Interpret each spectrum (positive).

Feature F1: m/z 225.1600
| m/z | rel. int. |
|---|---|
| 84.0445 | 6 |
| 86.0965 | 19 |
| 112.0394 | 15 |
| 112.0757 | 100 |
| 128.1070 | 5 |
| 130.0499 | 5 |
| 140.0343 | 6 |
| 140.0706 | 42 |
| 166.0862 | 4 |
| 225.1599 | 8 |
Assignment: The ion is C12H21N2O2+. Observed at 159 s.
Peaks:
84.0445 = C4H6NO+
86.0965 = C5H12N+
112.0394 = C5H6NO2+
112.0757 = C6H10NO+
128.1070 = C7H14NO+ (C5H7NO lost)
140.0706 = C7H10NO2+ (C5H11N lost)
166.0862 = C9H12NO2+ (C3H9N lost)
225.1599 = precursor

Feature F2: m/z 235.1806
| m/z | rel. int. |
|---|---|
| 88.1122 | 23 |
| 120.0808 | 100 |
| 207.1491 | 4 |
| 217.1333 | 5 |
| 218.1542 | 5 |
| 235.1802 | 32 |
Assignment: Likely formula C14H22N2O ([M+H]+, ion C14H23N2O+). Class: Carboxylic acids and derivatives. Observed at 159 s.
Peaks:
88.1122 = C5H14N+
120.0808 = C8H10N+
207.1491 = C12H19N2O+ (C2H4 lost)
218.1542 = C14H20NO+ (NH3 lost)
235.1802 = precursor

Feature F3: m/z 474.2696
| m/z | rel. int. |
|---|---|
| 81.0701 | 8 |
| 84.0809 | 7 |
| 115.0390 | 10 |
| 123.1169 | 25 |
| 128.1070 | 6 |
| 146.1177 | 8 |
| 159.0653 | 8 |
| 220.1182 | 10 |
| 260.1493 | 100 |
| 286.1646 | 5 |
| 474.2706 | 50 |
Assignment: Likely formula C23H39NO9 ([M+H]+, ion C23H40NO9+). Class: Carboxylic acids and derivatives. Observed at 159 s.
Ranked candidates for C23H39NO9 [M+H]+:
0.22 COC(=O)CCC(=O)OCCOCCN1C(C)(C)CC(OC(=O)CCC(=O)OC)CC1(C)C (in silico)
0.78 something else
Peaks:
81.0701 = C6H9+
84.0809 = C5H10N+
115.0390 = C5H7O3+
123.1169 = C9H15+
128.1070 = C7H14NO+
146.1177 = C7H16NO2+
159.0653 = C7H11O4+
220.1182 = C9H18NO5+
260.1493 = C12H22NO5+
286.1646 = C14H24NO5+
474.2706 = precursor

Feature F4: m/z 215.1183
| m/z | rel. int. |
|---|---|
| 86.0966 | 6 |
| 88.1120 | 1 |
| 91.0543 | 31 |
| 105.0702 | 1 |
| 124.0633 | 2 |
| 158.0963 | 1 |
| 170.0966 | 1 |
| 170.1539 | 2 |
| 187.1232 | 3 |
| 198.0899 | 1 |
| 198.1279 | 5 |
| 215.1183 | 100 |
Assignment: Likely formula C13H14N2O ([M+H]+, ion C13H15N2O+). Observed at 160 s.
Peaks:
91.0543 = C7H7+
105.0702 = C8H9+
158.0963 = C11H12N+ (C2H3NO lost)
170.0966 = C12H12N+ (CH3NO lost)
187.1232 = C12H15N2+ (CO lost)
215.1183 = precursor

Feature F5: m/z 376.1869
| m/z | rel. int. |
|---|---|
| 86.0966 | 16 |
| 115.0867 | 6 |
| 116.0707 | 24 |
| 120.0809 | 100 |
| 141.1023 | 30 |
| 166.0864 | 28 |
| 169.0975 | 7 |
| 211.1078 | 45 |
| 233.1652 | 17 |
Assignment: Likely formula C19H25N3O5 ([M+H]+, ion C19H26N3O5+). Observed at 161 s.
Ranked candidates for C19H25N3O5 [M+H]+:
0.22 CC(C)CC1NC(=O)C(CC(=O)NC(Cc2ccccc2)C(=O)O)NC1=O (in silico)
0.78 something else
Peaks:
86.0966 = C5H12N+
115.0867 = C5H11N2O+
116.0707 = C5H10NO2+
120.0809 = C8H10N+
141.1023 = C7H13N2O+
166.0864 = C9H12NO2+
169.0975 = C8H13N2O2+
211.1078 = C10H15N2O3+
233.1652 = C14H21N2O+

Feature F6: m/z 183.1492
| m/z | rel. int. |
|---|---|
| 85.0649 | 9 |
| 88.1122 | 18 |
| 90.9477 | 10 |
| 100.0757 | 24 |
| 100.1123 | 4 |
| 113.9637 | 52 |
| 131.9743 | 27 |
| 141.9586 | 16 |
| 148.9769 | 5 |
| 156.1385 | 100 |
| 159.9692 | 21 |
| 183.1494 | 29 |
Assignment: Likely formula C10H18N2O ([M+H]+, ion C10H19N2O+). Observed at 162 s.
Peaks:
85.0649 = C5H9O+ (C5H10N2 lost)
88.1122 = C5H14N+ (C5H5NO lost)
100.0757 = C5H10NO+ (C5H9N lost)
100.1123 = C6H14N+ (C4H5NO lost)
156.1385 = C9H18NO+ (HCN lost)
183.1494 = precursor

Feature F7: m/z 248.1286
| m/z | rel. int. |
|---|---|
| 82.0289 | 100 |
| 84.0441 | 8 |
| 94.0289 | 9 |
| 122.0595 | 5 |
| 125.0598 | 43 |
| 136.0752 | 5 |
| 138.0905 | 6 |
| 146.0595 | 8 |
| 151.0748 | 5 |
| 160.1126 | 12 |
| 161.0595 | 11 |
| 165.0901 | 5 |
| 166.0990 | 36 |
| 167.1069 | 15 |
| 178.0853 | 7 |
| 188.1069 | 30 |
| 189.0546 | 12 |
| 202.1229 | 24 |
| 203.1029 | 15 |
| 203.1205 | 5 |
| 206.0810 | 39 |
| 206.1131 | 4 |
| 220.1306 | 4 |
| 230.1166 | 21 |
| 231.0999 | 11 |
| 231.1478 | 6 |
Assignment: Likely formula C14H17NO3 ([M+H]+, ion C14H18NO3+). Observed at 165 s.
Peaks:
82.0289 = C4H4NO+
84.0441 = C4H6NO+
94.0289 = C5H4NO+
122.0595 = C7H8NO+
125.0598 = C7H9O2+
136.0752 = C8H10NO+
138.0905 = C8H12NO+
146.0595 = C9H8NO+
151.0748 = C9H11O2+ (C5H7NO lost)
160.1126 = C11H14N+ (C3H4O3 lost)
161.0595 = C10H9O2+ (C4H9NO lost)
166.0990 = C10H14O2+•
167.1069 = C10H15O2+ (C4H3NO lost)
188.1069 = C12H14NO+ (C2H4O2 lost)
189.0546 = C11H9O3+ (C3H9N lost)
202.1229 = C13H16NO+ (CH2O2 lost)
206.0810 = C11H12NO3+ (C3H6 lost)
230.1166 = C14H16NO2+ (H2O lost)

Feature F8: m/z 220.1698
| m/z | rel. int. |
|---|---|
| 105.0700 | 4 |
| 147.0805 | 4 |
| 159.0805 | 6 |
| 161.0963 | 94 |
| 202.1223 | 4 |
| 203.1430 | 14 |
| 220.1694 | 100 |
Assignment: The ion is C14H22NO+. Observed at 165 s.
Peaks:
105.0700 = C8H9+
147.0805 = C10H11O+ (C4H11N lost)
161.0963 = C11H13O+ (C3H9N lost)
203.1430 = C14H19O+ (NH3 lost)
220.1694 = precursor

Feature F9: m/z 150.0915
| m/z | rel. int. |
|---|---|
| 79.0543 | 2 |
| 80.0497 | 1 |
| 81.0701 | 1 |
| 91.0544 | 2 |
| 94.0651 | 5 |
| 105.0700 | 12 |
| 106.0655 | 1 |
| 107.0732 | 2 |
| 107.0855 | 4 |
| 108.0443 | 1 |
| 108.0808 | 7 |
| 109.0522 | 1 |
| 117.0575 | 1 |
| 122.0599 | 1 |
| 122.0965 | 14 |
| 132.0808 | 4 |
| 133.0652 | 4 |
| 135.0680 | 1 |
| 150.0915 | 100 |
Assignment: The ion is C9H12NO+. Observed at 165 s.
Peaks:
79.0543 = C6H7+ (C3H5NO lost)
80.0497 = C5H6N+ (C4H6O lost)
81.0701 = C6H9+ (C3H3NO lost)
91.0544 = C7H7+ (C2H5NO lost)
94.0651 = C6H8N+ (C3H4O lost)
105.0700 = C8H9+ (CH3NO lost)
106.0655 = C7H8N+ (C2H4O lost)
107.0855 = C8H11+ (HNCO lost)
108.0443 = C6H6NO+ (C3H6 lost)
108.0808 = C7H10N+ (C2H2O lost)
122.0599 = C7H8NO+ (C2H4 lost)
122.0965 = C8H12N+ (CO lost)
132.0808 = C9H10N+ (H2O lost)
133.0652 = C9H9O+ (NH3 lost)
135.0680 = C8H9NO+•
150.0915 = precursor

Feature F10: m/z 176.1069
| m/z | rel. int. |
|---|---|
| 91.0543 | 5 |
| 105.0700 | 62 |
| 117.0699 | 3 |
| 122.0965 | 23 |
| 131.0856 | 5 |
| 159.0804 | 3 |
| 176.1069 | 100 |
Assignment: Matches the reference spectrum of C3 1 N-Acyl 2-phenylethylamine. Formula C11H13NO, ion [M+H]+, structure C=CC(=O)NCCc1ccccc1. Observed at 166 s.
Peaks:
91.0543 = C7H7+ benzyl/tropylium
105.0700 = C8H9+ (piece *CCc1ccccc1)
117.0699 = C9H9+ (C2H5NO lost)
122.0965 = C8H12N+ (piece *NCCc1ccccc1)
131.0856 = C10H11+ (CH3NO lost)
159.0804 = C11H11O+ (NH3 lost)
176.1069 = precursor

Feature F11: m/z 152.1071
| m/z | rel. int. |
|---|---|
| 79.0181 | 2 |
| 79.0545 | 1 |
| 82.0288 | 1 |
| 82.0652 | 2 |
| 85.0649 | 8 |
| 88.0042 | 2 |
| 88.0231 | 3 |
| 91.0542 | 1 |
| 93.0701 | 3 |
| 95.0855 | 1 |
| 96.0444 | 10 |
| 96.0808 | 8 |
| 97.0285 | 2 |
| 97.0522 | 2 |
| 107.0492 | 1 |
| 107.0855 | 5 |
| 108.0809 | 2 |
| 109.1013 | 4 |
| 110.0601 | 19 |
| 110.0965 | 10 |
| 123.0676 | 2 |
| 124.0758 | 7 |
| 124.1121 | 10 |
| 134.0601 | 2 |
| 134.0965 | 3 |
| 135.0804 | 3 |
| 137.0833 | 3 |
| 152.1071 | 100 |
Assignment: The ion is C9H14NO+. Observed at 169 s.
Peaks:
79.0181 = C5H3O+ (C4H11N lost)
79.0545 = C6H7+ (C3H7NO lost)
82.0288 = C4H4NO+ (C5H10 lost)
82.0652 = C5H8N+ (C4H6O lost)
85.0649 = C5H9O+ (C4H5N lost)
91.0542 = C7H7+ (C2H7NO lost)
93.0701 = C7H9+ (C2H5NO lost)
95.0855 = C7H11+ (C2H3NO lost)
96.0444 = C5H6NO+ (C4H8 lost)
96.0808 = C6H10N+ (C3H4O lost)
107.0492 = C7H7O+ (C2H7N lost)
107.0855 = C8H11+ (CH3NO lost)
108.0809 = C7H10N+ (C2H4O lost)
109.1013 = C8H13+ (HNCO lost)
110.0601 = C6H8NO+ (C3H6 lost)
110.0965 = C7H12N+ (C2H2O lost)
124.0758 = C7H10NO+ (C2H4 lost)
124.1121 = C8H14N+ (CO lost)
134.0965 = C9H12N+ (H2O lost)
135.0804 = C9H11O+ (NH3 lost)
137.0833 = C8H11NO+•
152.1071 = precursor

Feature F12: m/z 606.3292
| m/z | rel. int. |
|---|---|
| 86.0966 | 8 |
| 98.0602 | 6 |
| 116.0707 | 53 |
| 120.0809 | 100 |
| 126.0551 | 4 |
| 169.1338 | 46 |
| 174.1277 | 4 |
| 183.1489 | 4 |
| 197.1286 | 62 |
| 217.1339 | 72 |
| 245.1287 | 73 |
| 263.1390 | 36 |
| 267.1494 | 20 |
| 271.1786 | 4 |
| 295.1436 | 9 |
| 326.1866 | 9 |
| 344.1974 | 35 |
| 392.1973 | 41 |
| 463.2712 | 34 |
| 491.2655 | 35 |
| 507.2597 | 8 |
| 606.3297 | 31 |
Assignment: Likely formula C33H43N5O6 ([M+H]+, ion C33H44N5O6+). Observed at 171 s.
Ranked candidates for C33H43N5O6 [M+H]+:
0.22 CC(C)C(N)C(=O)N1CCCC1C(=O)NC(Cc1ccccc1)C(=O)NC(Cc1ccccc1)C(=O)N1CCCC1C(=O)O (in silico)
0.78 something else
Peaks:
86.0966 = C5H12N+
98.0602 = C5H8NO+
116.0707 = C5H10NO2+
120.0809 = C8H10N+
126.0551 = C6H8NO2+
169.1338 = C9H17N2O+
174.1277 = C12H16N+
183.1489 = C10H19N2O+
197.1286 = C10H17N2O2+
217.1339 = C13H17N2O+
245.1287 = C14H17N2O2+
263.1390 = C14H19N2O3+
267.1494 = C17H19N2O+
295.1436 = C18H19N2O2+
326.1866 = C19H24N3O2+
344.1974 = C19H26N3O3+
392.1973 = C23H26N3O3+
463.2712 = C27H35N4O3+
491.2655 = C28H35N4O4+
507.2597 = C28H35N4O5+ (C5H9NO lost)
606.3297 = precursor

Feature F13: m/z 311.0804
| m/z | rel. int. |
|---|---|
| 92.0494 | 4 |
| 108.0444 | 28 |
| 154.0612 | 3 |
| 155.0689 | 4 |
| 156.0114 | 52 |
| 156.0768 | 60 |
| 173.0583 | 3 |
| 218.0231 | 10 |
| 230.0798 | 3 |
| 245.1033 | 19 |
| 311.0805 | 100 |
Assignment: Putatively Sulfadimethoxine (C12H14N4O4S, [M+H]+): COc1cc(NS(=O)(=O)c2ccc(N)cc2)nc(OC)n1 No standard was run, so an isomer is possible. Observed at 172 s.
Peaks:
92.0494 = C6H6N+ (piece *c1ccc(N)cc1)
108.0444 = C6H6NO+
154.0612 = C6H8N3O2+ (piece *Nc1cc(OC)nc(OC)n1)
156.0114 = C6H6NO2S+ (piece *S(=O)(=O)c1ccc(N)cc1)
156.0768 = C6H10N3O2+ (piece *Nc1cc(OC)nc(OC)n1)
218.0231 = C6H8N3O4S+ (piece *S(=O)(=O)Nc1cc(OC)nc(OC)n1)
245.1033 = C12H13N4O2+ (H2O2S lost)
311.0805 = precursor

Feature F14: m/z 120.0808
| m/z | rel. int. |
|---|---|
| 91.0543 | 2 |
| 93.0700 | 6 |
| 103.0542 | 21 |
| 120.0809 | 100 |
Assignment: The ion is C8H10N+. Observed at 176 s.
Peaks:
91.0543 = C7H7+ (CH3N lost)
93.0700 = C7H9+ (HCN lost)
103.0542 = C8H7+ (NH3 lost)
120.0809 = precursor

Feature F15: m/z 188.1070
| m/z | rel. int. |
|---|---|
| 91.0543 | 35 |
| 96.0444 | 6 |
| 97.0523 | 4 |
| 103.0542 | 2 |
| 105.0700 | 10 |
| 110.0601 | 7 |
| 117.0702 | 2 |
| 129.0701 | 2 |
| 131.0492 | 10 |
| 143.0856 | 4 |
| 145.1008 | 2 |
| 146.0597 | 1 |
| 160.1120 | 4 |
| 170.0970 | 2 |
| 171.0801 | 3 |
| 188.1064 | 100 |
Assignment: The ion is C12H14NO+. Observed at 177 s.
Peaks:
91.0543 = C7H7+ (C5H7NO lost)
96.0444 = C5H6NO+ (C7H8 lost)
103.0542 = C8H7+ (C4H7NO lost)
105.0700 = C8H9+ (C4H5NO lost)
110.0601 = C6H8NO+ (C6H6 lost)
117.0702 = C9H9+ (C3H5NO lost)
129.0701 = C10H9+ (C2H5NO lost)
131.0492 = C9H7O+ (C3H7N lost)
143.0856 = C11H11+ (CH3NO lost)
145.1008 = C11H13+ (HNCO lost)
146.0597 = C9H8NO+ (C3H6 lost)
160.1120 = C11H14N+ (CO lost)
170.0970 = C12H12N+ (H2O lost)
171.0801 = C12H11O+ (NH3 lost)
188.1064 = precursor

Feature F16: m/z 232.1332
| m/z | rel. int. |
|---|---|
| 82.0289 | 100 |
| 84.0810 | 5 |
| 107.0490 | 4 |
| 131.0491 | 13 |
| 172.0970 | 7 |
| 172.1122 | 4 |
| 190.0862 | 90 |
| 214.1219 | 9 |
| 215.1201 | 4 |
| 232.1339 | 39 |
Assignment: The ion is C14H18NO2+. Observed at 180 s.
Peaks:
82.0289 = C4H4NO+
84.0810 = C5H10N+
107.0490 = C7H7O+
131.0491 = C9H7O+
172.1122 = C12H14N+ (C2H4O2 lost)
190.0862 = C11H12NO2+ (C3H6 lost)
214.1219 = C14H16NO+ (H2O lost)
232.1339 = precursor

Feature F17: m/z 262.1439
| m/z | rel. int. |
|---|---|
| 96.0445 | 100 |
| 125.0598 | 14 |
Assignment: Likely formula C15H19NO3 ([M+H]+, ion C15H20NO3+). Observed at 185 s.
Peaks:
96.0445 = C5H6NO+
125.0598 = C7H9O2+

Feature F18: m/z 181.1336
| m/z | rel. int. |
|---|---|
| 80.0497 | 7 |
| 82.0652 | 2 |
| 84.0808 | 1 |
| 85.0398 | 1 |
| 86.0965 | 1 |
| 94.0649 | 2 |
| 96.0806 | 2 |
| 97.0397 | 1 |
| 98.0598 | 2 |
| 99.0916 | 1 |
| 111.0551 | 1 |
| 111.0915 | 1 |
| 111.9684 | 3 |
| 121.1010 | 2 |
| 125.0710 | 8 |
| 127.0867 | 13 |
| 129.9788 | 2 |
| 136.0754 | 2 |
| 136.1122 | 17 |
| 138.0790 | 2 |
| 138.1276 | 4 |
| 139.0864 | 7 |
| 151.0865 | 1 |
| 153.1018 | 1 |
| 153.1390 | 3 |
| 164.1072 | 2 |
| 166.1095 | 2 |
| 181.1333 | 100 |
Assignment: Likely formula C10H16N2O ([M+H]+, ion C10H17N2O+). Observed at 187 s.
Peaks:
80.0497 = C5H6N+
82.0652 = C5H8N+ (C5H9NO lost)
84.0808 = C5H10N+ (C5H7NO lost)
85.0398 = C3H5N2O+ (C7H12 lost)
86.0965 = C5H12N+ (C5H5NO lost)
94.0649 = C6H8N+ (C4H9NO lost)
96.0806 = C6H10N+ (C4H7NO lost)
97.0397 = C4H5N2O+ (C6H12 lost)
98.0598 = C5H8NO+ (C5H9N lost)
99.0916 = C5H11N2+ (C5H6O lost)
111.0551 = C5H7N2O+ (C5H10 lost)
111.0915 = C6H11N2+ (C4H6O lost)
121.1010 = C9H13+ (CH4N2O lost)
125.0710 = C6H9N2O+ (C4H8 lost)
127.0867 = C6H11N2O+ (C4H6 lost)
136.0754 = C8H10NO+ (C2H7N lost)
136.1122 = C9H14N+ (CH3NO lost)
138.0790 = C7H10N2O+•
138.1276 = C9H16N+ (HNCO lost)
139.0864 = C7H11N2O+ (C3H6 lost)
151.0865 = C8H11N2O+ (C2H6 lost)
153.1018 = C8H13N2O+ (C2H4 lost)
153.1390 = C9H17N2+ (CO lost)
164.1072 = C10H14NO+ (NH3 lost)
181.1333 = precursor

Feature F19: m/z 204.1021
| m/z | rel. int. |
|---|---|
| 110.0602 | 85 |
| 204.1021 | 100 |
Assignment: The ion is C12H14NO2+. Observed at 191 s.
Peaks:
110.0602 = C6H8NO+ (C6H6O lost)
204.1021 = precursor

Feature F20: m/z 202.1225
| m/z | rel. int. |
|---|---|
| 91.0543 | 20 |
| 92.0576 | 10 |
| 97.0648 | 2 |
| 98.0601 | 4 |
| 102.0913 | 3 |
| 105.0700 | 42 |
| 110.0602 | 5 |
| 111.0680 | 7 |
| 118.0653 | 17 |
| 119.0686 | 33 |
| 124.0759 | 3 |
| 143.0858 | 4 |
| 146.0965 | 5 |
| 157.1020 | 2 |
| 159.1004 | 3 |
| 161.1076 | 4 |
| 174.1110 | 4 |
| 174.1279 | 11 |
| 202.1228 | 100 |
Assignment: The ion is C13H16NO+. Observed at 195 s.
Peaks:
91.0543 = C7H7+
97.0648 = C6H9O+
98.0601 = C5H8NO+
102.0913 = C5H12NO+
105.0700 = C8H9+ (C5H7NO lost)
110.0602 = C6H8NO+ (C7H8 lost)
118.0653 = C8H8N+ (C5H8O lost)
124.0759 = C7H10NO+ (C6H6 lost)
143.0858 = C11H11+ (C2H5NO lost)
146.0965 = C10H12N+ (C3H4O lost)
157.1020 = C12H13+ (CH3NO lost)
174.1279 = C12H16N+ (CO lost)
202.1228 = precursor

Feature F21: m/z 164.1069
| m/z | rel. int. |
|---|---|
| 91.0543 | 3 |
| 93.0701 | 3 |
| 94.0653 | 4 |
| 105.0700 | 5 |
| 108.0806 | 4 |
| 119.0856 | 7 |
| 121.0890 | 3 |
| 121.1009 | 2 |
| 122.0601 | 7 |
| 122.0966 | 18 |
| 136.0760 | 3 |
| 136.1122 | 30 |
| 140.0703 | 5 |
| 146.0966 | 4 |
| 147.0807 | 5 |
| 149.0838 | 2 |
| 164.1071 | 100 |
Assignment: Likely formula C10H13NO ([M+H]+, ion C10H14NO+). Observed at 195 s.
Peaks:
91.0543 = C7H7+ (C3H7NO lost)
93.0701 = C7H9+ (C3H5NO lost)
94.0653 = C6H8N+ (C4H6O lost)
105.0700 = C8H9+ (C2H5NO lost)
108.0806 = C7H10N+ (C3H4O lost)
119.0856 = C9H11+ (CH3NO lost)
121.1009 = C9H13+ (HNCO lost)
122.0601 = C7H8NO+ (C3H6 lost)
122.0966 = C8H12N+ (C2H2O lost)
136.0760 = C8H10NO+ (C2H4 lost)
136.1122 = C9H14N+ (CO lost)
146.0966 = C10H12N+ (H2O lost)
147.0807 = C10H11O+ (NH3 lost)
164.1071 = precursor

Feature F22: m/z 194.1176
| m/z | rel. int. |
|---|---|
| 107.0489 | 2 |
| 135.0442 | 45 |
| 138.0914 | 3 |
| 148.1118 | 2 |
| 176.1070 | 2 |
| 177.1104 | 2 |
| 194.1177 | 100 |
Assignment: The ion is C11H16NO2+. Observed at 196 s.
Peaks:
107.0489 = C7H7O+ (C4H9NO lost)
135.0442 = C8H7O2+ (C3H9N lost)
138.0914 = C8H12NO+ (C3H4O lost)
148.1118 = C10H14N+ (CH2O2 lost)
176.1070 = C11H14NO+ (H2O lost)
194.1177 = precursor

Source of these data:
Organism: Homo sapiens
Instrument: Q Exactive
Study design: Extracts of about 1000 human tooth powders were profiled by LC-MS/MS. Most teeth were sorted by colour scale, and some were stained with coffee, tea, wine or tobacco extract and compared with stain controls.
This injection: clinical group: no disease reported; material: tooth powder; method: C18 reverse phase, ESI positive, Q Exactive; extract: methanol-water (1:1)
Data set: phase2 1000 teeth
Tags: Teeth, Stains
